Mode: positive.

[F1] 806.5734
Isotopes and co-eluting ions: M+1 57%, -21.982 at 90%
184.0742 100 C5H15NO4P+
86.0974 6 C5H12N+
806.5798 5 C46H81NO8P+ (precursor)
125.0007 3
184.0471 1
229.0395 1
201.7685 1
662.1795 1
528.1197 1
Call: Lipid: PC 38:6 (C46H80NO8P, [M+H]+). It comes off at 6.4 min. CE 25.

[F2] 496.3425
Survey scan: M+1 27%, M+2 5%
184.0742 100 C5H15NO4P+
104.1079 67 C5H14NO+
496.3424 59 C24H51NO7P+ (precursor)
478.3314 17
227.2487 5
86.0971 4 C5H12N+
313.2740 2
89.0605 2
217.8794 2
283.1760 2
382.6900 2
250.3100 2
120.8561 2
123.0851 1
Call: Fragments are those of a lysophosphatidylcholine. Mass fits LPC 16:0, C24H50NO7P, as [M+H]+. It comes off at 5.3 min. CE 25.

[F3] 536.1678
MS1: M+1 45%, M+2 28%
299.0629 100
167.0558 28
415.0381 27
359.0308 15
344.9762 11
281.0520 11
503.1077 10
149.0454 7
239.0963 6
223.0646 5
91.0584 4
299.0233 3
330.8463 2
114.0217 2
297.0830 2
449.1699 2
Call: Unassigned. It comes off at 6.2 min. CE 25.

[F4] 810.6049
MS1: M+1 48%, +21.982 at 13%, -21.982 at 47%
184.0742 100 C5H15NO4P+
810.6083 6 C46H85NO8P+ (precursor)
86.0974 4
125.0007 2
268.2773 1
185.0777 1
Call: [M+H]+ of PC 38:4, C46H84NO8P (rule-based lipid annotation). It comes off at 6.5 min. CE 25.

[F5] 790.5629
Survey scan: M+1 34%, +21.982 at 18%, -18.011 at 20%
184.0742 100 C5H15NO4P+
86.0974 6 C5H12N+
756.5510 4
125.0003 3
702.4793 3
452.1842 2
450.2162 2
133.0862 1
278.3485 1
134.8723 1
Call: Likely formula C42H80NO10P ([M+H]+, ion C42H81NO10P+). Likely class: Glycerophospholipids. (p = 0.93). It comes off at 6.0 min. CE 25.

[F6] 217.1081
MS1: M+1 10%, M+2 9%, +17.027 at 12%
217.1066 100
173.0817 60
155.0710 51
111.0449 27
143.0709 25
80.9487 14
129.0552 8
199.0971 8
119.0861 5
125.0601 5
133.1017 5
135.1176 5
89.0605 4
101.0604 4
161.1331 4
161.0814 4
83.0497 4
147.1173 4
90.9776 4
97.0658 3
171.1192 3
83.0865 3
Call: Unassigned. It comes off at 5.1 min. CE 25.

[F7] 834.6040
184.0746 100 C5H15NO4P+
229.9211 40
134.9821 25
279.8608 25
229.0567 22
393.9165 21
83.9783 21
321.8465 21
Call: [M+H]+ of PC 40:6, C48H84NO8P (rule-based lipid annotation). It comes off at 5.4 min. CE 25.

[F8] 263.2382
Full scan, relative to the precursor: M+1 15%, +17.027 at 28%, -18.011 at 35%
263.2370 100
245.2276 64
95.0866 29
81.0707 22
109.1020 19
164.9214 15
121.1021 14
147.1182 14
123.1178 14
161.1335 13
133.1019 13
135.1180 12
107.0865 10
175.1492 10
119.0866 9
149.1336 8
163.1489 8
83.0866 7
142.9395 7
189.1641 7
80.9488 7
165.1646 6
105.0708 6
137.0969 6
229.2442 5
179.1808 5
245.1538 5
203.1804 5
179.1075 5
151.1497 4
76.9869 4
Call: Unknown. It comes off at 5.8 min. CE 25.

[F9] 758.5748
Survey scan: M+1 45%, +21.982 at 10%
184.0742 100 C5H15NO4P+
86.0974 5 C5H12N+
125.0005 3
758.5753 2 C42H81NO8P+ (precursor)
Call: Lipid PC 34:2 (C42H80NO8P, [M+H]+); chains and positions are not fixed. (p = 0.99). It comes off at 5.3 min. CE 25.

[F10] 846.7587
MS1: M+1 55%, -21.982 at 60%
575.5057 100
549.4907 56 C35H65O4+
573.4910 53 C37H65O4+
547.4739 28
184.0738 25
95.0863 17 C7H11+
81.0708 14 C6H9+
109.1020 14 C8H13+
601.5183 12
83.0865 11 C6H11+
123.1175 9 C9H15+
237.2208 8
135.1175 8 C10H15+
121.1021 7 C9H13+
239.2388 6 C16H31O+
263.2377 6
313.2744 6
239.7702 5
111.1182 5 C8H15+
614.7365 4
265.2516 4
Call: [M+NH4]+ of TG 50:3, C53H96O6 (rule-based lipid annotation). It comes off at 6.4 min. CE 25.

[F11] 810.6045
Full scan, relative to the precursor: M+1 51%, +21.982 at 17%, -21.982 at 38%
184.0742 100 C5H15NO4P+
86.0974 6 C5H12N+
125.0005 3
810.6077 3 C46H85NO8P+ (precursor)
185.0775 1
Call: Likely formula C46H84NO8P ([M+H]+, ion C46H85NO8P+). (p = 0.93). It comes off at 5.3 min. CE 25.

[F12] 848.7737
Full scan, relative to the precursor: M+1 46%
575.5056 100
549.4888 66
577.5206 62
551.5067 21 C35H67O4+
95.0862 14 C7H11+
81.0707 13 C6H9+
239.2378 10
109.1021 9 C8H13+
121.1017 9 C9H13+
83.0864 8 C6H11+
97.1020 7 C7H13+
123.1178 7 C9H15+
265.2528 7
603.5345 6
237.2209 6
313.2768 5 C19H37O3+
137.1331 4 C10H17+
85.1020 4
184.0747 4
135.1182 4
93.0712 3
Call: Level 3: TG 50:2 | C53H98O6 | [M+NH4]+. It comes off at 5.3 min. CE 25.

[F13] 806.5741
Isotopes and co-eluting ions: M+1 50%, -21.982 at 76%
184.0741 100 C5H15NO4P+
86.0974 5 C5H12N+
806.5715 5 C46H81NO8P+ (precursor)
125.0006 3
623.5051 1
Call: Lipid PC 38:6 (C46H80NO8P, [M+H]+); chains and positions are not fixed. (p = 0.97). It comes off at 5.3 min. CE 25.

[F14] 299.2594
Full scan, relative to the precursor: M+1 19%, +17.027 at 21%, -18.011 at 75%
81.0706 100 C6H9+
83.0864 88 C6H11+
245.2271 88
95.0865 87 C7H11+
97.1021 87 C7H13+
109.1023 65 C8H13+
299.2593 61 C18H35O3+ (precursor)
263.2401 59 C18H31O+ loss of 2 H2O
123.1177 57 C9H15+
111.1177 52 C8H15+
175.1486 43
133.1017 42 C10H13+
141.1280 40 C9H17O+
147.1172 38 C11H15+
257.1754 38
155.1437 38 C10H19O+
281.2463 36
253.2533 34
164.9214 34
161.1332 33 C12H17+
121.1019 30 C9H13+
163.1492 29 C12H19+
165.1283 28
107.0864 27 C8H11+
149.1329 25 C11H17+
248.9400 25
151.1126 24 C10H15O+
270.9214 23
137.1328 23 C10H17+
125.1327 23 C9H17+
137.0970 22 C9H13O+
193.1590 22
235.2435 20 C17H31+ loss of CH2O2 + H2O
165.1647 20 C12H21+
119.0862 20 C9H11+
135.1170 19
Call: Ion formula C18H35O3+; adduct and structure open. (p = 1.00). It comes off at 5.4 min. CE 25.

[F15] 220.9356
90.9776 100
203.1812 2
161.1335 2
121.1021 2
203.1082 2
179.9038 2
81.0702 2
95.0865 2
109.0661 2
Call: Not annotated. It comes off at 5.1 min. CE 25.

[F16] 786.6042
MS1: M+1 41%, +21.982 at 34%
184.0742 100 C5H15NO4P+
786.6038 6 C44H85NO8P+ (precursor)
86.0974 5 C5H12N+
125.0006 3
185.0775 1
Call: Ion formula C44H85NO8P+; adduct and structure open. (p = 1.00). It comes off at 6.4 min. CE 25.

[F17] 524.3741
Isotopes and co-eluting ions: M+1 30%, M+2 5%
184.0742 100 C5H15NO4P+
104.1079 62 C5H14NO+
524.3735 41 C26H55NO7P+ (precursor)
506.3689 13
86.0973 5 C5H12N+
402.3392 3
343.3900 3
Call: Fragments are those of a lysophosphatidylcholine. Mass fits LPC 18:0, C26H54NO7P, as [M+H]+. It comes off at 5.3 min. CE 25.

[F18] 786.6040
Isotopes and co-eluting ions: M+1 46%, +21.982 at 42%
184.0742 100 C5H15NO4P+
786.6057 6 C44H85NO8P+ (precursor)
86.0974 4
125.0000 2
185.0777 1
Call: Ion formula C44H85NO8P+; adduct and structure open. (p = 1.00). It comes off at 5.3 min. CE 25.

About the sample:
Source: Mus musculus
MS platform: Thermo Q Exactive Plus Orbitrap
Run details: method: positive mode, reversed phase C18; genotype: LBP overexpression knock-in (LBP KI/KI); treatment: normal diet; material: liver; time: 16 weeks; chromatography: Reversed phase; ACQUITY UPLC CSH C18 (100 x 2.1mm,1.7um)
Title: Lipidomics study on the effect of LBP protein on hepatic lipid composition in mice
